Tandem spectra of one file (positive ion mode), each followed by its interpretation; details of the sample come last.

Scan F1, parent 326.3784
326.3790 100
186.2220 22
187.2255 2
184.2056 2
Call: Didecyl-dimethylammonium, CCCCCCCCCC[N+](C)(C)CCCCCCCCCC or a close isomer (C22H48N, [M]+). Class: Organonitrogen compounds. Confidence 0.96. RT 477 s.
Possible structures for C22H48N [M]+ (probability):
Didecyl-dimethylammonium, CCCCCCCCCC[N+](C)(C)CCCCCCCCCC: 96%
something else: 4%

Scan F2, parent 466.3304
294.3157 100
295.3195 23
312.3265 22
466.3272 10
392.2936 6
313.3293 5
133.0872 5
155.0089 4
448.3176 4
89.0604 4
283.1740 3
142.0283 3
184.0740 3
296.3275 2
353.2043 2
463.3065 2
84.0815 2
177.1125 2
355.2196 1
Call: Likely formula C23H48NO6P ([M+H]+, ion C23H49NO6P+). Confidence 0.98. RT 467 s.
Possible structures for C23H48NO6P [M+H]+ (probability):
CCCCCCCCC=CCCCCCCCCNCCOP(=O)(O)OCC(O)CO (in silico): 9%
something else: 91%

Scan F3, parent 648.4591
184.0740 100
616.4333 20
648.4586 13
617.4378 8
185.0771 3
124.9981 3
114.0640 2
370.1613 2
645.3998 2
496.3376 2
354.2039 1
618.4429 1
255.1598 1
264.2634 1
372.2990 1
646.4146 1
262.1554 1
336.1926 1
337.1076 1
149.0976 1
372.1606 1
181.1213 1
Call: Fragment formulas: 616.4333 C33H63NO7P+, 184.0740 C5H15NO4P+. phosphatidylcholine; PC 26:1; C34H66NO8P; [M+H]+. RT 481 s.

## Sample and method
Source given for the study: food metagenome
Mass spectrometer: maXis
Extract: ethanol
Method: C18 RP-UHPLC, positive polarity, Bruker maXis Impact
Title: GFOP - Food - Plate5 meat
Accession: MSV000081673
